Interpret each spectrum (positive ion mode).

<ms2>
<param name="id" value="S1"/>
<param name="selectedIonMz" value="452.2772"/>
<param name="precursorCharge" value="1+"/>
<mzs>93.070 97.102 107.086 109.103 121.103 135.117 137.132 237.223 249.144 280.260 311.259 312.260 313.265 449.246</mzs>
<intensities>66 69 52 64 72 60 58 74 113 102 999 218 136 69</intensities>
<ion>"C7H9+" "C7H13+" "C8H11+" "" "" "C10H15+" "C10H17+" "" "" "" "C19H35O3+" "" "" ""</ion>
</ms2>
[M+H]+ of LPE 16:1, C21H42NO7P (rule-based lipid annotation). Double-bond position and branching are not determined. Elutes at 6.5 min.

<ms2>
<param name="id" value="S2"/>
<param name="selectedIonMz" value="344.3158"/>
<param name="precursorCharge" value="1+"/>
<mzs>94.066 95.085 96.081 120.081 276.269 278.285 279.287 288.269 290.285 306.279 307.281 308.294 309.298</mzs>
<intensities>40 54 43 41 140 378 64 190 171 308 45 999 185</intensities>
<ion>"C6H8N+" "C7H11+" "C6H10N+" "C8H10N+" "C19H34N+ (loss of CH8O3)" "C19H36N+ (loss of CH6O3)" "" "" "C20H36N+ (loss of 3 H2O)" "" "" "C20H38NO+ (loss of 2 H2O)" ""</ion>
</ms2>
C20H42NO3+; most likely C20H41NO3 as [M+H]+. No structure assigned. Confidence 0.97. Elutes at 6.6 min.

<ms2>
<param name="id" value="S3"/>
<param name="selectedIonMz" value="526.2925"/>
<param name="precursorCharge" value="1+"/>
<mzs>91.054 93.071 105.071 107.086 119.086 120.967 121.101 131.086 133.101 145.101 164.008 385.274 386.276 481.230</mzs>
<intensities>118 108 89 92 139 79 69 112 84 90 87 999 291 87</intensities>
<ion>"C7H7+" "C7H9+" "C8H9+" "C8H11+" "C9H11+" "" "C9H13+" "C10H11+" "C10H13+" "C11H13+" "" "C25H37O3+" "" ""</ion>
</ms2>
Level 3: LPE 22:6 | C27H44NO7P | [M+H]+. Double-bond position and branching are not determined. Elutes at 6.8 min.

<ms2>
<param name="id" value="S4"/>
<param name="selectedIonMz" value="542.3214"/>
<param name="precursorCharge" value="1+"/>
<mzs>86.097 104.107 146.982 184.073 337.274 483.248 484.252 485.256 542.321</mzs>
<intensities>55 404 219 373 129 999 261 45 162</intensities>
<ion>"C5H12N+" "C5H14NO+" "C2H5NaO4P+" "" "C21H37O3+" "C23H41NaO7P+ (loss of C3H9N)" "" "" "C26H50NNaO7P+ (precursor)"</ion>
</ms2>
C26H50NNaO7P+; most likely C26H50NO7P as [M+Na]+. No structure assigned. Likely class: Glycerophospholipids. Confidence 0.99. Elutes at 6.8 min.

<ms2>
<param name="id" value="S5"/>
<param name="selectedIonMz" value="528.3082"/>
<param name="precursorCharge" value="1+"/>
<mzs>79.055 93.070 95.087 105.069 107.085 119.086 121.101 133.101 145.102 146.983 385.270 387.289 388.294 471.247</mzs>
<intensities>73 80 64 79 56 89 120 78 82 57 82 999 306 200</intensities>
<ion>"C6H7+" "C7H9+" "" "C8H9+" "C8H11+" "C9H11+" "C9H13+" "C10H13+" "C11H13+" "" "" "C25H39O3+" "" ""</ion>
</ms2>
Ion formula C27H47NO7P+; adduct and structure open. Likely class: Glycerophospholipids. Confidence 0.97. Elutes at 6.9 min.

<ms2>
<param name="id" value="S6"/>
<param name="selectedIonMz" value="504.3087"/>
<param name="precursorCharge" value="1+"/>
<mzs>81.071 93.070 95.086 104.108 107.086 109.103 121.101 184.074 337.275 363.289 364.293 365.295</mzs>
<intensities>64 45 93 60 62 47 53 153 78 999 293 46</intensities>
<ion>"" "C7H9+" "C7H11+" "C5H14NO+" "C8H11+" "" "C9H13+" "C5H15NO4P+" "C21H37O3+" "C23H39O3+" "" ""</ion>
</ms2>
Ion formula C25H47NO7P+; adduct and structure open. Likely class: Glycerophospholipids. Confidence 1.00. Elutes at 6.9 min.

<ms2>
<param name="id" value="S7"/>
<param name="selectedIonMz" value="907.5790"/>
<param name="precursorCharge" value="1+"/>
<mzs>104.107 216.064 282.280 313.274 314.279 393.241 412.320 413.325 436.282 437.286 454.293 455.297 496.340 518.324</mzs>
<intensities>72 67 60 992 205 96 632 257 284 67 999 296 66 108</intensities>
<ion>"C5H14NO+" "C5H15NO6P+" "C18H36NO+" "C19H37O3+" "" "C19H38O6P+" "" "" "C21H43NO6P+" "" "" "" "C24H51NO7P+" ""</ion>
</ms2>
Ion formula C42H89N2O14P2+; adduct and structure open. Likely class: Glycerophospholipids. Confidence 1.00. Elutes at 7.0 min.

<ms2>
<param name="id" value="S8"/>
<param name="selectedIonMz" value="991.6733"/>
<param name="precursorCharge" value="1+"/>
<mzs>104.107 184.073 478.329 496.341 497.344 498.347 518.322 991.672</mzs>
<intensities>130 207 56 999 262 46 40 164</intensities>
<ion>"C5H14NO+" "C5H15NO4P+" "C24H49NO6P+" "C24H51NO7P+" "" "" "" "C48H101N2O14P2+ (precursor)"</ion>
</ms2>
Ion formula C48H101N2O14P2+; adduct and structure open. Likely class: Glycerophospholipids. Confidence 0.98. Elutes at 7.0 min.

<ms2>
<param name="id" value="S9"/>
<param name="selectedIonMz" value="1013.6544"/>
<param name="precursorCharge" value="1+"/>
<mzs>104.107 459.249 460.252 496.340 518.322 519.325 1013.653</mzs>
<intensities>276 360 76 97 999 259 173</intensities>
<ion>"C5H14NO+" "" "" "" "C24H50NNaO7P+" "" "C48H100N2NaO14P2+ (precursor)"</ion>
</ms2>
Ion formula C48H100N2NaO14P2+; adduct and structure open. Likely class: Glycerophospholipids. Confidence 0.99. Elutes at 7.1 min.

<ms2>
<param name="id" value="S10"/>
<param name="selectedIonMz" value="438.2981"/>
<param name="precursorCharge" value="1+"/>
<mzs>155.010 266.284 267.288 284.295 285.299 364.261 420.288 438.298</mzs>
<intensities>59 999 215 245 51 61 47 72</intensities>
<ion>"C3H8O5P+" "C18H36N+" "" "C18H38NO+" "" "C18H39NO4P+ (loss of C3H6O2)" "C21H43NO5P+ (loss of H2O)" "C21H45NO6P+ (precursor)"</ion>
</ms2>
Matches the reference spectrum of LPE O-16:1: C21H44NO6P, ion [M+H]+. Elutes at 7.1 min.

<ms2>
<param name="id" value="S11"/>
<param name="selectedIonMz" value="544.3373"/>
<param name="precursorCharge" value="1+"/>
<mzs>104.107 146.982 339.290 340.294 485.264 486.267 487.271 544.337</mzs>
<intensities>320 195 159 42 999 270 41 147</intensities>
<ion>"C5H14NO+" "C2H5NaO4P+" "C21H39O3+" "" "C23H43NaO7P+ (loss of C3H9N)" "" "" "C26H52NNaO7P+ (precursor)"</ion>
</ms2>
Level 3: C26H52NO7P | [M+Na]+ | LPC 18:1 or isomer. Double-bond position and branching are not determined. Compound class: lysophosphatidylcholine. Elutes at 7.2 min.

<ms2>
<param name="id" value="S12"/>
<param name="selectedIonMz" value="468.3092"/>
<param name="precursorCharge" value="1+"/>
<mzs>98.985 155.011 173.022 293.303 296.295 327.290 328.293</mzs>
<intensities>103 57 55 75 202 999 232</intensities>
<ion>"H4O4P+" "C3H8O5P+" "C3H10O6P+" "" "C19H38NO+" "C20H39O3+" ""</ion>
</ms2>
LPE 17:0, C22H46NO7P, [M+H]+; lysophosphatidylethanolamine by its class-specific fragments. Branching and the place of the chain on the backbone are not determined. Elutes at 7.3 min.

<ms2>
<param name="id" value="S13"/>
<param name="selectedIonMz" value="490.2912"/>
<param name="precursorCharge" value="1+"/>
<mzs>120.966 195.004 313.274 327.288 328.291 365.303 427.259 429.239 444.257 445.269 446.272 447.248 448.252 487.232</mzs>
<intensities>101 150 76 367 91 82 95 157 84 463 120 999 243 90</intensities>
<ion>"" "C3H9NaO6P+" "C19H37O3+" "" "" "C21H42NaO3+" "C21H41NaO5P+ (loss of CH5NO2)" "C20H39NaO6P+ (loss of C2H7NO)" "" "C21H43NaO6P+ (loss of CH3NO)" "" "C20H41NaO7P+ (loss of C2H5N)" "" ""</ion>
</ms2>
Lipid LPE 17:0 (C22H46NO7P, [M+Na]+); chains and positions are not fixed. Confidence 0.93. Elutes at 7.3 min.

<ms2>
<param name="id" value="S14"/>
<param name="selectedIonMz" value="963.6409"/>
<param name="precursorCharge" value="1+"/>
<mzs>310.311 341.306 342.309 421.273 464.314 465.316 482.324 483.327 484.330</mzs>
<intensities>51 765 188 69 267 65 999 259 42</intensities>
<ion>"C20H40NO+" "C21H41O3+" "" "C21H42O6P+" "C23H47NO6P+" "" "C23H49NO7P+" "" ""</ion>
</ms2>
Ion formula C46H97N2O14P2+; adduct and structure open. Confidence 0.95. Elutes at 7.6 min.

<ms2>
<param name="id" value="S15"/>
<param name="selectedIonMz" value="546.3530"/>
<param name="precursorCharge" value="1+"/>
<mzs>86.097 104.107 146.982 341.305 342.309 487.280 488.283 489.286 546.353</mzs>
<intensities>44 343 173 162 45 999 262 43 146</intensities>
<ion>"C5H12N+" "C5H14NO+" "C2H5NaO4P+" "C21H41O3+" "" "C23H45NaO7P+ (loss of C3H9N)" "" "" "C26H54NNaO7P+ (precursor)"</ion>
</ms2>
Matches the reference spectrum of LPC 18:0: C26H54NO7P, ion [M+Na]+. The spectrum gives chain length, not branching or attachment site. Class: lysophosphatidylcholine. Elutes at 7.7 min.

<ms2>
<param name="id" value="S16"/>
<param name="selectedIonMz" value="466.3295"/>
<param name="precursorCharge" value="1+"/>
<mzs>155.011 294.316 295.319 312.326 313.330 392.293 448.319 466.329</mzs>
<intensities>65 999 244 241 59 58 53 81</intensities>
<ion>"C3H8O5P+" "C20H40N+" "" "C20H42NO+" "" "C20H43NO4P+ (loss of C3H6O2)" "C23H47NO5P+ (loss of H2O)" "C23H49NO6P+ (precursor)"</ion>
</ms2>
Ion formula C23H49NO6P+; adduct and structure open. Confidence 1.00. Elutes at 7.8 min.

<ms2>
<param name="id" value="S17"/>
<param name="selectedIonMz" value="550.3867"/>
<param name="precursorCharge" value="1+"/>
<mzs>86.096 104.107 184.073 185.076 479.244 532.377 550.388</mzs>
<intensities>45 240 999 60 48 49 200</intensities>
<ion>"C5H12N+" "C5H14NO+" "C5H15NO4P+" "" "" "C28H55NO6P+ (loss of H2O)" "C28H57NO7P+ (precursor)"</ion>
</ms2>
[M+H]+ of LPC 20:1, C28H56NO7P (rule-based lipid annotation). Double-bond position and branching are not determined. Elutes at 7.8 min.

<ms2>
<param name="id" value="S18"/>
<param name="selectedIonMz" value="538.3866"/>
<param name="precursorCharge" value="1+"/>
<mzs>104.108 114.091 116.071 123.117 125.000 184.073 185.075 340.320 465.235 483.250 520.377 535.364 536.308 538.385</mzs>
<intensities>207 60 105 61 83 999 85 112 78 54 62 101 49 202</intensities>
<ion>"C5H14NO+" "C6H12NO+" "C5H10NO2+" "C9H15+" "C2H6O4P+" "C5H15NO4P+" "" "C21H42NO2+" "" "" "C27H55NO6P+ (loss of H2O)" "" "" "C27H57NO7P+ (precursor)"</ion>
</ms2>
Fragments are those of a lysophosphatidylcholine. Mass fits LPC 19:0, C27H56NO7P, as [M+H]+. The spectrum gives chain length, not branching or attachment site. Elutes at 8.0 min.

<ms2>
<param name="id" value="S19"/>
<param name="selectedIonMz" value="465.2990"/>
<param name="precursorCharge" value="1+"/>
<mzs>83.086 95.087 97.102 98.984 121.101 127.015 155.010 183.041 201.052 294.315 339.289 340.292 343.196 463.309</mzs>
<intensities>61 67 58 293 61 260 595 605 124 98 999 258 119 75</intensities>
<ion>"C6H11+" "C7H11+" "C7H13+" "H4O4P+" "C9H13+" "C2H8O4P+" "C3H8O5P+" "C5H12O5P+" "C5H14O6P+" "" "C21H39O3+" "" "" ""</ion>
</ms2>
C23H46O7P+; most likely C23H45O7P as [M+H]+. No structure assigned. Likely class: Glycerophospholipids. Confidence 0.92. Elutes at 8.2 min.
Candidates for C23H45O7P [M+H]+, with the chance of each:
  CCCCCCCCC=CCCCCCCCC(=O)OCC(O)COP(=O)(O)OCC, p=0.51
  CCCCCCCCC=CCCCCCCCC(=O)OCC(O)COP(=O)(OC)OC, p=0.10
  not listed, p=0.39

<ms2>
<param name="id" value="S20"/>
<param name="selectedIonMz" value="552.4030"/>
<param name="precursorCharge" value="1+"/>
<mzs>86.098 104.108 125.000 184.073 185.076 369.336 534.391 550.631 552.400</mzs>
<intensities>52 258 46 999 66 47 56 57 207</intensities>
<ion>"C5H12N+" "C5H14NO+" "C2H6O4P+" "C5H15NO4P+" "" "C23H45O3+" "C28H57NO6P+ (loss of H2O)" "" "C28H59NO7P+ (precursor)"</ion>
</ms2>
lysophosphatidylcholine; LPC 20:0; C28H58NO7P; [M+H]+. Elutes at 8.3 min.

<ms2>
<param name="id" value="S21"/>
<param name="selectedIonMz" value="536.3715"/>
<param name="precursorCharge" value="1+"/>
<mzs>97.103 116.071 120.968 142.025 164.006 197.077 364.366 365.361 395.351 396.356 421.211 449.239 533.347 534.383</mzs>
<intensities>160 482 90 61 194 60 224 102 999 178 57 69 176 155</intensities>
<ion>"" "C5H10NO2+" "C2H2O4P+" "" "" "" "" "" "C25H47O3+" "" "" "" "" ""</ion>
</ms2>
LPE 22:1, C27H54NO7P, [M+H]+; lysophosphatidylethanolamine by its class-specific fragments. Double-bond position and branching are not determined. Elutes at 8.3 min.

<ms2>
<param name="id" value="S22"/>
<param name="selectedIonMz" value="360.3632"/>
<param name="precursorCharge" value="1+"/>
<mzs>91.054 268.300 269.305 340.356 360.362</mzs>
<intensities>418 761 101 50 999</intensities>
<ion>"C7H7+" "C18H38N+ (loss of C7H8)" "" "" "C25H46N+ (precursor)"</ion>
</ms2>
Cetalkonium, CCCCCCCCCCCCCCCC[N+](C)(C)Cc1ccccc1 or a close isomer (C25H46N, [M]+). Likely class: Benzene and substituted derivatives. Confidence 0.97. Elutes at 8.4 min.
Candidates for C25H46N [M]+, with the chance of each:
  Cetalkonium, CCCCCCCCCCCCCCCC[N+](C)(C)Cc1ccccc1, p=0.97
  not listed, p=0.03

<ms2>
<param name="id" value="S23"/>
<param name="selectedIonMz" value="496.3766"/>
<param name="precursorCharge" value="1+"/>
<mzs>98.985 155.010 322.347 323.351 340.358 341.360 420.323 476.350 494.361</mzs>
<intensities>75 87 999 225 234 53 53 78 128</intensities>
<ion>"H4O4P+" "C3H8O5P+" "C22H44N+" "" "C22H46NO+" "" "C22H47NO4P+ (loss of C3H8O2)" "" ""</ion>
</ms2>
C25H55NO6P+; most likely C25H54NO6P as [M+H]+. No structure assigned. Confidence 0.97. Elutes at 8.4 min.

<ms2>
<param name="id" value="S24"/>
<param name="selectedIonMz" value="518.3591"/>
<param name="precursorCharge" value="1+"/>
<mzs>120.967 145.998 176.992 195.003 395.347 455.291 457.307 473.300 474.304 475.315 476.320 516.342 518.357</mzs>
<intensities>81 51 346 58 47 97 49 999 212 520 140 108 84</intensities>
<ion>"" "C2H6NNaO3P+" "C3H7NaO5P+" "C3H9NaO6P+" "" "" "C23H47NaO5P+ (loss of C2H7NO)" "C23H47NaO6P+ (loss of C2H7N)" "" "" "" "" "C25H54NNaO6P+ (precursor)"</ion>
</ms2>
C25H54NNaO6P+; most likely C25H54NO6P as [M+Na]+. No structure assigned. Likely class: Glycerophospholipids. This ion alone may not settle the call. Confidence 0.91. Elutes at 8.4 min.

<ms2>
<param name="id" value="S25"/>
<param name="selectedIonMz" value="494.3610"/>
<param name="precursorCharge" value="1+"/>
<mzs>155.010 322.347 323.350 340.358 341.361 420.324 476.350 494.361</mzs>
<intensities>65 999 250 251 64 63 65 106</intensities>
<ion>"C3H8O5P+" "C22H44N+" "" "C22H46NO+" "" "C22H47NO4P+ (loss of C3H6O2)" "C25H51NO5P+ (loss of H2O)" "C25H53NO6P+ (precursor)"</ion>
</ms2>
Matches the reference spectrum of LPE O-20:1: C25H52NO6P, ion [M+H]+. Elutes at 8.4 min.

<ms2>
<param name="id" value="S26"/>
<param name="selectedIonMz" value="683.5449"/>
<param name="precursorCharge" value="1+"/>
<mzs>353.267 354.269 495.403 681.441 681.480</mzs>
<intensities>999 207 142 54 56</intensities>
<ion>"C19H38NaO4+" "" "C28H56NaO5+" "" ""</ion>
</ms2>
Ion formula C38H76NaO8+; adduct and structure open. Confidence 0.90. Elutes at 8.5 min.

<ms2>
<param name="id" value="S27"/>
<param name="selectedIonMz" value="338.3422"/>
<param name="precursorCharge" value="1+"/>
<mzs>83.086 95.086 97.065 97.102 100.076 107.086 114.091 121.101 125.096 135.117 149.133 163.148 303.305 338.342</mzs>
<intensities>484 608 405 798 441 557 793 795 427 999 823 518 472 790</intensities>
<ion>"C6H11+" "C7H11+" "C6H9O+" "C7H13+" "C5H10NO+" "C8H11+" "C6H12NO+" "C9H13+" "C8H13O+" "C10H15+" "C11H17+" "C12H19+" "C22H39+ (loss of H2O + NH3)" "C22H44NO+ (precursor)"</ion>
</ms2>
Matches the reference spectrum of FA 22:1 amide: C22H43NO, ion [M+H]+. The chain is known only by its carbons and double bonds. Compound class: fatty acid amide. Elutes at 9.8 min.

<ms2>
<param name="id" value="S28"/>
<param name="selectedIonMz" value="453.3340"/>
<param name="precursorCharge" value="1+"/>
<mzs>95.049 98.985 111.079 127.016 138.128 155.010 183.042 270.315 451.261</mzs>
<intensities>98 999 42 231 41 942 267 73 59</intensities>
<ion>"C6H7O+" "H4O4P+" "" "C2H8O4P+" "" "C3H8O5P+" "C5H12O5P+" "" ""</ion>
</ms2>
C23H50O6P+; most likely C23H49O6P as [M+H]+. No structure assigned. Likely class: Glycerophospholipids. Confidence 0.95. Elutes at 9.8 min.
Candidates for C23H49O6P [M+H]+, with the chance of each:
  CCCCCCCCCCCCCCCCCCOCC(O)COP(=O)(O)OCC (in silico), p=0.12
  CC(C)CCCC(C)CCCC(C)CCCC(C)CCOCC(O)COP(=O)(O)O, p=0.06
  not listed, p=0.82

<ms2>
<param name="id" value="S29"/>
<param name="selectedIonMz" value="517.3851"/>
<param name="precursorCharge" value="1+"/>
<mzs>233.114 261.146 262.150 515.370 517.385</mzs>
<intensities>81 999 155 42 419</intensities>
<ion>"C12H18NaO3+" "C14H22NaO3+" "" "" "C30H54NaO5+ (precursor)"</ion>
</ms2>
C30H54NaO5+; most likely C30H54O5 as [M+Na]+. No structure assigned. Confidence 0.98. Elutes at 9.9 min.

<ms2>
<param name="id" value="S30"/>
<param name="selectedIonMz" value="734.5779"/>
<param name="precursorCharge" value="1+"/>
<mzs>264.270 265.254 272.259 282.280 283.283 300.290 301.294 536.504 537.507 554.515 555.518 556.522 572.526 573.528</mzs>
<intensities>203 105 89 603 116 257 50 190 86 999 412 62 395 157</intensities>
<ion>"C18H34N+" "C18H33O+" "C16H34NO2+" "C18H36NO+" "" "C18H38NO2+" "" "C34H66NO3+" "" "C34H68NO4+" "" "" "C34H70NO5+" ""</ion>
</ms2>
C40H80NO10+; most likely C40H79NO10 as [M+H]+. No structure assigned. Likely class: Sphingolipids. Confidence 0.99. Elutes at 9.9 min.

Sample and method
Species: Homo sapiens
Instrument: maXis
Study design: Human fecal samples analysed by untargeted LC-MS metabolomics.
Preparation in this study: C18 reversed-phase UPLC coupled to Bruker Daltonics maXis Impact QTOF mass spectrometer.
Material: feces
Method: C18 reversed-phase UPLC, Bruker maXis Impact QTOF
Title: ONR - Human- QTOF
Accession: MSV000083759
